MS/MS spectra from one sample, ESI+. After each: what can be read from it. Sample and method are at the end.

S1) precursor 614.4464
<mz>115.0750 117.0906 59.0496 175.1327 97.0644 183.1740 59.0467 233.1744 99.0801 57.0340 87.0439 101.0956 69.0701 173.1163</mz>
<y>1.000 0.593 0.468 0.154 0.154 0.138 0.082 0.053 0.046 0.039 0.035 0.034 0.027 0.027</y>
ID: Ion C30H64NO11+, likely [M+NH4]+ of C30H60O11; structure open. Likely class: Organooxygen compounds. Eluted at 8.5 min.
Peaks:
  233.1744 C12H25O4+
  183.1740 C12H23O+
  175.1327 C9H19O3+
  117.0906 C6H13O2+
  115.0750 C6H11O2+
  99.0801 C6H11O+
  97.0644 C6H9O+
  59.0496 C3H7O+
Ranked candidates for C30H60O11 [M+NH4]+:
  CC(O)COC(C)COC(C)COC(C)COC(C)COC(C)COC(C)COC(C)COC(C)COCC1CO1 (in silico): 0.13
  not listed: 0.87

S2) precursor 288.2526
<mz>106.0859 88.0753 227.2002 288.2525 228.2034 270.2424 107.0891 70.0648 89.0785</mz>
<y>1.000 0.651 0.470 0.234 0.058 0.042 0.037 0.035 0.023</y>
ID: [M+H]+ of Lauryl diethanolamide (C16H33NO3); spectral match. CCCCCCCCCCCC(=O)N(CCO)CCO Branching and double-bond position are not determined by this spectrum. Compound class: Fatty Acyls. Eluted at 8.6 min.
Peaks:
  288.2525 C16H34NO3+ (precursor)
  270.2424 C16H32NO2+ loss of H2O
  227.2002 C14H27O2+ loss of C2H7NO
  106.0859 C4H12NO2+ loss of C12H22O
  88.0753 C4H10NO+
  70.0648 C4H8N+

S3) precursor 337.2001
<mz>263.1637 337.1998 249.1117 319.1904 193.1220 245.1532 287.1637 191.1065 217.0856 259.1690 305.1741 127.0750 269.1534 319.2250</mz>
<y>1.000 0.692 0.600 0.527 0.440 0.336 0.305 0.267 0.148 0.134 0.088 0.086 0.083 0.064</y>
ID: Composition C19H29O5+; not identified further. Eluted at 8.7 min.
Peaks:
  337.1998 C19H29O5+ (precursor)
  305.1741 C18H25O4+ loss of CH4O
  287.1637 C18H23O3+ loss of CH6O2
  269.1534 C18H21O2+ loss of CH8O3
  263.1637 C16H23O3+ loss of C3H6O2
  259.1690 C17H23O2+ loss of C2H6O3
  249.1117 C14H17O4+ loss of C5H12O
  245.1532 C16H21O2+ loss of C3H8O3
  193.1220 C12H17O2+ loss of C7H12O3
  191.1065 C12H15O2+ loss of C7H14O3
  127.0750 C7H11O2+

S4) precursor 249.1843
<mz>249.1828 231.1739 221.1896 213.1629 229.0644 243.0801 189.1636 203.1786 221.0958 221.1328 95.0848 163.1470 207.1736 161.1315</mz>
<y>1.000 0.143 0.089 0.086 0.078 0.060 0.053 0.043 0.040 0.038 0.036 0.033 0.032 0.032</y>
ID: Composition C16H25O2+; not identified further. Eluted at 8.8 min.
Peaks:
  249.1828 C16H25O2+ (precursor)
  231.1739 C16H23O+ loss of H2O
  221.1896 C15H25O+ loss of CO
  213.1629 C16H21+ loss of 2 H2O
  207.1736 C14H23O+ loss of C2H2O
  203.1786 C15H23+ loss of CH2O2
  189.1636 C14H21+ loss of C2H4O2
  163.1470 C12H19+ loss of C4H6O2
  161.1315 C12H17+ loss of C4H8O2
  95.0848 C7H11+ loss of C9H14O2

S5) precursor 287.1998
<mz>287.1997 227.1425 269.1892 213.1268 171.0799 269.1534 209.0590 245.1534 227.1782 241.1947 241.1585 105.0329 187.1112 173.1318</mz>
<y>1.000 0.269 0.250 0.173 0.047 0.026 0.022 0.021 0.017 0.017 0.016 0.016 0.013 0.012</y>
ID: Ion C19H27O2+, likely [M+H]+ of C19H26O2; structure open. Likely class: Prenol lipids. Eluted at 8.9 min.
Peaks:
  287.1997 C19H27O2+ (precursor)
  269.1892 C19H25O+ loss of H2O
  245.1534 C16H21O2+ loss of C3H6
  241.1947 C18H25+ loss of CH2O2
  241.1585 C17H21O+ loss of C2H6O
  227.1782 C17H23+ loss of C2H4O2
  227.1425 C16H19O+ loss of C3H8O
  213.1268 C15H17O+ loss of C4H10O
  187.1112 C13H15O+ loss of C6H12O
  173.1318 C13H17+ loss of C6H10O2
  171.0799 C12H11O+ loss of C7H16O
  105.0329 C7H5O+ loss of C12H22O
Ranked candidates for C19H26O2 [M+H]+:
  19-Nor-4-hydroxyabieta-8,11,13-trien-7-one, CC(C)c1ccc2c(c1)C(=O)CC1C(C)(O)CCCC21C: 0.40
  1,12-dihydroxy-20-norabieta-5(10),8,11,13-tetraene, CC(C)c1cc2c(cc1O)C1=C(CC2)C(C)(C)CCC1O: 0.10
  COc1cc2c(cc1C(C)C)C=C1C(C)(O)CCCC12C: 0.06
  not listed: 0.44

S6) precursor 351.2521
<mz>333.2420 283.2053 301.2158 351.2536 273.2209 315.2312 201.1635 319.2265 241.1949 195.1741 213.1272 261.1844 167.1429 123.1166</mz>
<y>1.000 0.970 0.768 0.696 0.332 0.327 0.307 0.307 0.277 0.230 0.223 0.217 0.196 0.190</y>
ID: Ion C21H35O4+, likely [M+H]+ of C21H34O4; structure open. Likely class: Prenol lipids. Eluted at 9.0 min.
Peaks:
  351.2536 C21H35O4+ (precursor)
  333.2420 C21H33O3+ loss of H2O
  319.2265 C20H31O3+ loss of CH4O
  315.2312 C21H31O2+ loss of 2 H2O
  301.2158 C20H29O2+ loss of CH6O2
  283.2053 C20H27O+ loss of CH8O3
  273.2209 C19H29O+ loss of C2H6O3
  261.1844 C17H25O2+ loss of C4H10O2
  241.1949 C18H25+ loss of C3H10O4
  201.1635 C15H21+ loss of C6H14O4
  195.1741 C13H23O+ loss of C8H12O3
  167.1429 C11H19O+ loss of C10H16O3
  123.1166 C9H15+

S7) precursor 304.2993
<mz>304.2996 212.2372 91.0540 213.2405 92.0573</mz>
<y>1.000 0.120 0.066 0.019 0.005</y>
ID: Benzododecinium, CCCCCCCCCCCC[N+](C)(C)Cc1ccccc1 or a close isomer (C21H38N, [M]+). Likely class: Benzene and substituted derivatives. Eluted at 9.0 min.
Peaks:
  304.2996 C21H38N+ (precursor)
  212.2372 C14H30N+ loss of C7H8
  91.0540 C7H7+
Ranked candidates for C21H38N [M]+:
  Benzododecinium, CCCCCCCCCCCC[N+](C)(C)Cc1ccccc1: 0.97
  not listed: 0.03

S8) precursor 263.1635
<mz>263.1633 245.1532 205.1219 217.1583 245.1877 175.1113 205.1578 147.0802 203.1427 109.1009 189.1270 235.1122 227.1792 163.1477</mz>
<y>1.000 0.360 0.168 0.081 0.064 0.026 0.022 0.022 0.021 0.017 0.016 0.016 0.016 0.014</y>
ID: Composition C16H23O3+; not identified further. Eluted at 9.1 min.
Peaks:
  263.1633 C16H23O3+ (precursor)
  245.1532 C16H21O2+ loss of H2O
  217.1583 C15H21O+ loss of CH2O2
  205.1578 C14H21O+ loss of C2H2O2
  205.1219 C13H17O2+ loss of C3H6O
  203.1427 C14H19O+ loss of C2H4O2
  189.1270 C13H17O+ loss of C3H6O2
  175.1113 C12H15O+ loss of C4H8O2
  147.0802 C10H11O+ loss of C6H12O2
  109.1009 C8H13+ loss of C8H10O3

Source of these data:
Source given for the study: environmental samples
Acquired on: LTQ Orbitrap Elite
Sample metadata: material: sea spray aerosol on filter
Dataset: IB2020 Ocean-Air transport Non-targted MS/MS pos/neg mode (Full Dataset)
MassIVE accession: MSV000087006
